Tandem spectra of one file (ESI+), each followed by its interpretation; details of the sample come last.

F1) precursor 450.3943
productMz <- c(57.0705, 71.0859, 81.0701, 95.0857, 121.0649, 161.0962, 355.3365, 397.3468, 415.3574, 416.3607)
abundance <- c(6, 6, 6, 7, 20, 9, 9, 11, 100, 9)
label <- c("C4H9+", "C5H11+", "C6H9+", "C7H11+", "C8H9O+", "C11H13O+", "C26H43+", "C28H45O+", "C28H47O2+", NA)
Best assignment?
The ion is C28H52NO3+. Confidence 1.00. RT 6.0 min.

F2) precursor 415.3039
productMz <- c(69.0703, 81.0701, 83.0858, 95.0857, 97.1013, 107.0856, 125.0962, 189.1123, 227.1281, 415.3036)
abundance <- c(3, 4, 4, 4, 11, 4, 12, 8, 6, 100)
label <- c("C5H9+", "C6H9+", "C6H11+", "C7H11+", "C7H13+", "C8H11+", NA, "C9H17O4+", "C12H19O4+", "C23H43O6+ (precursor)")
What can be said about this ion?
Best formula C23H42O6 as [M+H]+; not identified further. RT 5.3 min.

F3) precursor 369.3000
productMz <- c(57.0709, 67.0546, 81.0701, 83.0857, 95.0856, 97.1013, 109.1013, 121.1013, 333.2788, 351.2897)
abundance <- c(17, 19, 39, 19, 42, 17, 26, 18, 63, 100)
label <- c(NA, "C5H7+", "C6H9+", "C6H11+", "C7H11+", "C7H13+", "C8H13+", NA, "C22H37O2+", "C22H39O3+")
Identity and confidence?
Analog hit: FA 18:2 | [M+H]+ | delta +88.0524 | +C4H8O2. Ion C22H41O4+, neutral C22H40O4. The formula is firmer than the structure. RT 5.5 min.

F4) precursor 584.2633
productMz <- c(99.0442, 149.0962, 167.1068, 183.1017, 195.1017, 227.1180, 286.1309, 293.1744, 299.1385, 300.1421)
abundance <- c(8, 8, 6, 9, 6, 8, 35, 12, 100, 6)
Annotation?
No confident match or formula. RT 6.0 min.

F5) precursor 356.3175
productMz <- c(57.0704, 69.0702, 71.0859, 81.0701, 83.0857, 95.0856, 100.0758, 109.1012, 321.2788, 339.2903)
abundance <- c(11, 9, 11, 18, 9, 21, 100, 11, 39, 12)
label <- c("C4H9+", "C5H9+", "C5H11+", "C6H9+", "C6H11+", "C7H11+", "C5H10NO+", "C8H13+", "C21H37O2+", "C21H39O3+")
What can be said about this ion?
Precursor ion composition C21H42NO3+; no structure assigned. RT 5.6 min.

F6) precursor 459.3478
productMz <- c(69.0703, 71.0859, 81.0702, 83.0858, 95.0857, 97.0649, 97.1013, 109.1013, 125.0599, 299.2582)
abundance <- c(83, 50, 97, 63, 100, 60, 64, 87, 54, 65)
label <- c("C5H9+", "C5H11+", "C6H9+", "C6H11+", "C7H11+", "C6H9O+", "C7H13+", "C8H13+", "C7H9O2+", "C18H35O3+")
Which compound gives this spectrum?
Formula C29H46O4 ([M+H]+), rings plus double bonds: 7. No structure assigned. RT 5.5 min.

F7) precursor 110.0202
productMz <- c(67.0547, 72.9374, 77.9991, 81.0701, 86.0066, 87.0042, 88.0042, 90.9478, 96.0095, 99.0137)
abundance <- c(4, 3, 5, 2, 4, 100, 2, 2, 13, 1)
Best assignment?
Unassigned. RT 5.2 min.

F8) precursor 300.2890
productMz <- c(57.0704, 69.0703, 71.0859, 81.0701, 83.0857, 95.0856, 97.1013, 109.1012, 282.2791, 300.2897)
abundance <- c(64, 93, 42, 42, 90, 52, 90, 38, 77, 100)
label <- c("C4H9+", "C5H9+", "C5H11+", "C6H9+", "C6H11+", "C7H11+", "C7H13+", "C8H13+", "C18H36NO+", "C18H38NO2+ (precursor)")
Annotation?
The ion is C18H38NO2+. Confidence 1.00. RT 5.7 min.

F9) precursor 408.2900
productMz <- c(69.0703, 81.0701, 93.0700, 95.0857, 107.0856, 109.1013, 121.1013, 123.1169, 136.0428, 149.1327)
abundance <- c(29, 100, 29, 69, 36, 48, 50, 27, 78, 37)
label <- c("C5H9+", "C6H9+", "C7H9+", "C7H11+", "C8H11+", "C8H13+", NA, "C9H15+", "C4H10NO2S+", "C11H17+")
What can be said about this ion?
C24H42NO2S+; most likely C24H41NO2S as [M+H]+. No structure assigned. Confidence 0.97. RT 5.4 min.
Possible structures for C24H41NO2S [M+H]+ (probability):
COC(=O)C(N)CSCC=C(C)CCC=C(C)CCC=C(C)CCC=C(C)C (37%)
COC(=O)C(CS)NCC=C(C)CCC=C(C)CCC=C(C)CCC=C(C)C (4%)
COC(=O)C(N)CSC(C=C(C)CCC=C(C)C)CC=C(C)CCC=C(C)C (3%)
other (56%)

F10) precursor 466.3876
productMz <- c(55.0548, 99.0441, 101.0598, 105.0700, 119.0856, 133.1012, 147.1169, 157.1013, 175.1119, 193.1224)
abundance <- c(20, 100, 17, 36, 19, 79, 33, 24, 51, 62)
label <- c("C4H7+", "C5H7O2+", "C5H9O2+", "C8H9+", "C9H11+", NA, "C11H15+", "C12H13+", "C12H15O+", "C12H17O2+")
Best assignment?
C28H52NO4+; most likely C28H48O4 as [M+NH4]+. No structure assigned. Confidence 0.96. RT 6.2 min.

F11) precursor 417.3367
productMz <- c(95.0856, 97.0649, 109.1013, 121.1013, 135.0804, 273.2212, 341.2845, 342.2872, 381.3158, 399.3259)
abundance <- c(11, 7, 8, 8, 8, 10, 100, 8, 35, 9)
label <- c("C7H11+", "C6H9O+", "C8H13+", NA, "C9H11O+", "C19H29O+", "C24H37O+", NA, "C27H41O+", "C27H43O2+")
Best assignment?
The ion is C27H45O3+. Confidence 1.00. RT 5.9 min.

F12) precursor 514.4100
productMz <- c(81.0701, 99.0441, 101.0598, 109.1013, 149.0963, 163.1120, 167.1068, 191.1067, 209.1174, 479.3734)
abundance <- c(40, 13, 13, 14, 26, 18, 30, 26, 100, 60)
label <- c("C6H9+", "C5H7O2+", "C5H9O2+", "C8H13+", "C10H13O+", "C11H15O+", "C10H15O2+", "C12H15O2+", "C12H17O3+", "C29H51O5+")
Which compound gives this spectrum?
C29H56NO6+; most likely C29H52O6 as [M+NH4]+. No structure assigned. Confidence 0.99. RT 6.0 min.

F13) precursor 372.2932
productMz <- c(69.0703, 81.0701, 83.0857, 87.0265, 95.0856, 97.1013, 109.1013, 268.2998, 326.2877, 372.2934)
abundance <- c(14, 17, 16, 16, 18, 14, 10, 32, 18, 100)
label <- c("C5H9+", "C6H9+", "C6H11+", "C4H7S+", "C7H11+", "C7H13+", "C8H13+", "C18H38N+", "C20H40NS+", "C21H42NO2S+ (precursor)")
Best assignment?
C21H42NO2S+; most likely C21H41NO2S as [M+H]+. No structure assigned. Likely class: Carboxylic acids and derivatives. Confidence 0.92. RT 6.1 min.
Possible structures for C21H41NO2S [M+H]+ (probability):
CCCCCCCCCCCCCCCCCC1NC(C(=O)O)CS1 (in silico) (20%)
other (80%)

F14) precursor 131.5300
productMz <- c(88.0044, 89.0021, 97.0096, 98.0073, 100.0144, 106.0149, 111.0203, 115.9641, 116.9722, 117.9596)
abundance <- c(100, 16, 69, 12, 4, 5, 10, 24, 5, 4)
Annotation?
No confident match or formula. RT 6.2 min.

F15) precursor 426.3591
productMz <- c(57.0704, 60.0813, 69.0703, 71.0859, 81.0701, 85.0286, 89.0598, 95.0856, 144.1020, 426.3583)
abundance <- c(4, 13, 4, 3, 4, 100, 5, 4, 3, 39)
label <- c(NA, "C3H10N+", NA, NA, NA, "C4H5O2+", NA, "C7H11+", NA, "C25H48NO4+ (precursor)")
Annotation?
The ion is C25H48NO4+. Confidence 1.00. RT 5.5 min.

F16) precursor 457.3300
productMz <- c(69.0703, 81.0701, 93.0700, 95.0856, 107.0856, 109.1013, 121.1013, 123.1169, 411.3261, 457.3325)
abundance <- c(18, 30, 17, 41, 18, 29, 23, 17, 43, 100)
label <- c("C5H9+", "C6H9+", "C7H9+", "C7H11+", "C8H11+", "C8H13+", NA, "C9H15+", "C28H43O2+", "C29H45O4+ (precursor)")
Annotation?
Ion formula probably C29H45O4+. Another ion of the same compound would help confirm this. Confidence 0.55. RT 5.6 min.

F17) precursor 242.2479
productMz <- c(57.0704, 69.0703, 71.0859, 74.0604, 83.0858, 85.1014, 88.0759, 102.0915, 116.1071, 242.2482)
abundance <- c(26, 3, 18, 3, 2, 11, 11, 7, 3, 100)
label <- c("C4H9+", "C5H9+", "C5H11+", "C3H8NO+", "C6H11+", "C6H13+", "C4H10NO+", "C5H12NO+", "C6H14NO+", "C15H32NO+ (precursor)")
Best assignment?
The ion is C15H32NO+. Likely class: Fatty Acyls. Confidence 1.00. RT 5.5 min.

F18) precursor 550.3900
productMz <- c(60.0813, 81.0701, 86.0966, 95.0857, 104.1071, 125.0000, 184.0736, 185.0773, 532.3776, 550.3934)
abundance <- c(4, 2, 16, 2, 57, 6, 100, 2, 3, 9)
label <- c("C3H10N+", NA, "C5H12N+", NA, "C5H14NO+", "C2H6O4P+", "C5H15NO4P+", NA, NA, "C28H57NO7P+ (precursor)")
Which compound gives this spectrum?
The ion is C28H57NO7P+. Confidence 1.00. RT 5.4 min.

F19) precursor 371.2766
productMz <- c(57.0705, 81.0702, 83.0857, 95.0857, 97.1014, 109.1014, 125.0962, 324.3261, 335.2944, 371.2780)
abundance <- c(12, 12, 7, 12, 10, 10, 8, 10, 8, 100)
label <- c("C4H9+", "C6H9+", "C6H11+", "C7H11+", "C7H13+", "C8H13+", NA, NA, NA, "C19H40NaO5+ (precursor)")
Which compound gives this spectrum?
C19H40NaO5+; most likely C19H40O5 as [M+Na]+. No structure assigned. Another ion of the same compound would help confirm this. Confidence 0.92. RT 5.3 min.

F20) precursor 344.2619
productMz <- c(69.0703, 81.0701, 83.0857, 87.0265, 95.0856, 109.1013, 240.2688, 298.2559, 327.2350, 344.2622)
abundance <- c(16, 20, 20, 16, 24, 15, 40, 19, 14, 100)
label <- c("C5H9+", "C6H9+", "C6H11+", "C4H7S+", "C7H11+", "C8H13+", "C16H34N+", "C18H36NS+", "C19H35O2S+", "C19H38NO2S+ (precursor)")
Identity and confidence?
C19H38NO2S+; most likely C19H37NO2S as [M+H]+. No structure assigned. Confidence 0.97. RT 5.5 min.
Possible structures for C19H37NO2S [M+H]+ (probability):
CCCCCCCCCCCCCCCC1NC(C(=O)O)CS1 (in silico) (21%)
other (79%)

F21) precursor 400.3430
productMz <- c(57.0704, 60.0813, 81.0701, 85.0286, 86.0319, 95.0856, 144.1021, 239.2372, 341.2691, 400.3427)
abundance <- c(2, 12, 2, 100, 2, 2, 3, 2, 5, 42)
label <- c(NA, "C3H10N+", NA, "C4H5O2+", NA, NA, NA, NA, "C20H37O4+", "C23H46NO4+ (precursor)")
Which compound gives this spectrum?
The ion is C23H46NO4+. Confidence 1.00. RT 5.4 min.

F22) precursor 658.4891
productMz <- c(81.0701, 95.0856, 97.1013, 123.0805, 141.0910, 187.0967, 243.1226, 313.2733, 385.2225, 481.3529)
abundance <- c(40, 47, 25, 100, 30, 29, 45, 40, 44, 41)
label <- c("C6H9+", "C7H11+", "C7H13+", NA, "C8H13O2+", "C9H15O4+", "C12H19O5+", "C19H37O3+", "C20H33O7+", "C28H49O6+")
Which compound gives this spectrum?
C36H68NO9+; most likely C36H64O9 as [M+NH4]+. No structure assigned. Confidence 0.97. RT 5.9 min.

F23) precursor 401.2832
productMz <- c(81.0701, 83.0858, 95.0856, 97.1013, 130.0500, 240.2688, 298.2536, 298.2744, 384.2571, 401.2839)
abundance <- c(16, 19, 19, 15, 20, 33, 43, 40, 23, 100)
label <- c("C6H9+", "C6H11+", "C7H11+", "C7H13+", "C5H8NO3+", "C16H34N+", "C21H32N+", "C18H36NO2+", "C21H38NO3S+", "C21H41N2O3S+ (precursor)")
What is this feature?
C21H41N2O3S+; most likely C21H40N2O3S as [M+H]+. No structure assigned. Confidence 0.87. RT 5.7 min.
Possible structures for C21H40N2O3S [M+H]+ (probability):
CCCCCCCCCCCCCCCC1NC(C(=O)NCC(=O)O)CS1 (in silico) (19%)
other (81%)

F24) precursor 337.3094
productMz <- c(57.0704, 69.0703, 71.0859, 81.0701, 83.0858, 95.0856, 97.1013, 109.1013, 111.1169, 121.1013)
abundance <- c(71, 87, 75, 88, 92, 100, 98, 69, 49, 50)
label <- c("C4H9+", "C5H9+", "C5H11+", "C6H9+", "C6H11+", "C7H11+", "C7H13+", "C8H13+", "C8H15+", NA)
Annotation?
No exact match. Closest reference: FA 18:2 ([M+H]+ 281.2475), shifted by +56.0626 (+C4H8). Likely C22H40O2, observed as [M+H]+. Likely change: C4H8 more (longer chain). RT 5.7 min.

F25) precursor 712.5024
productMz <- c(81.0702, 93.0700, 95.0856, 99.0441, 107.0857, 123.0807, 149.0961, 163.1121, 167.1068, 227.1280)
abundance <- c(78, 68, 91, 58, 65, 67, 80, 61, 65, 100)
label <- c("C6H9+", "C7H9+", "C7H11+", "C5H7O2+", "C8H11+", NA, "C10H13O+", "C11H15O+", "C10H15O2+", "C12H19O4+")
What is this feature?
C39H70NO10+; most likely C39H66O10 as [M+NH4]+. No structure assigned. Likely class: Glycerolipids. Confidence 0.93. RT 6.0 min.

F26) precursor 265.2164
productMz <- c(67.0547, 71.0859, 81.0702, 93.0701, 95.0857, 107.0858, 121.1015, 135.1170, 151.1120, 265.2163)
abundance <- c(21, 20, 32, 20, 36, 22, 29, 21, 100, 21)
label <- c("C5H7+", "C5H11+", "C6H9+", "C7H9+", "C7H11+", "C8H11+", NA, "C10H15+", "C10H15O+", "C17H29O2+ (precursor)")
Identity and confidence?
The ion is C17H29O2+. Confidence 0.99. RT 5.3 min.

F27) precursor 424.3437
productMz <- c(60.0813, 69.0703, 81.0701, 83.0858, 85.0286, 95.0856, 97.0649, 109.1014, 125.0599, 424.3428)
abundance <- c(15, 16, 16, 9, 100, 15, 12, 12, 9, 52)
label <- c("C3H10N+", "C5H9+", "C6H9+", "C6H11+", "C4H5O2+", "C7H11+", "C6H9O+", "C8H13+", "C7H9O2+", "C25H46NO4+ (precursor)")
Identity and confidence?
The ion is C25H46NO4+. Confidence 1.00. RT 5.3 min.

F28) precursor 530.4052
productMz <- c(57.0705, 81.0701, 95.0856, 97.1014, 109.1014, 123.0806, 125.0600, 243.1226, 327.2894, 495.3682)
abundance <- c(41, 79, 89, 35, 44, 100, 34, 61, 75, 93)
label <- c("C4H9+", "C6H9+", "C7H11+", "C7H13+", "C8H13+", NA, "C7H9O2+", "C12H19O5+", "C20H39O3+", "C29H51O6+")
Which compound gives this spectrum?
C29H56NO7+; most likely C29H52O7 as [M+NH4]+. No structure assigned. Confidence 0.99. RT 5.8 min.

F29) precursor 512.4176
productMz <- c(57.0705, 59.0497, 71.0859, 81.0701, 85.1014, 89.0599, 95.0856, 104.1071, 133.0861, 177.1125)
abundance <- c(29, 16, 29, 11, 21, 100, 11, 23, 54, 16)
label <- c("C4H9+", "C3H7O+", "C5H11+", "C6H9+", "C6H13+", "C4H9O2+", "C7H11+", NA, NA, "C8H17O4+")
Identity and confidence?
The ion is C26H58NO8+. Confidence 1.00. RT 5.5 min.

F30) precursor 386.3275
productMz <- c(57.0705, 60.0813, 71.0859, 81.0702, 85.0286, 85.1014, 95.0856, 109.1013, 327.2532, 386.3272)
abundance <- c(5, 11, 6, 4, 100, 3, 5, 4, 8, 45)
label <- c("C4H9+", "C3H10N+", "C5H11+", "C6H9+", "C4H5O2+", NA, "C7H11+", NA, "C19H35O4+", "C22H44NO4+ (precursor)")
Best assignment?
acylcarnitine; CAR 15:0; C22H43NO4; [M+H]+. RT 5.2 min.

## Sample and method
Organism or sample type: Homo sapiens
MS platform: Q Exactive
Material: vagina
Extract: ethanol-water (9:1)
Method: C18 positive ESI, Q Exactive
Clinical group: healthy
Study: Amerindians UrbanizationGradient
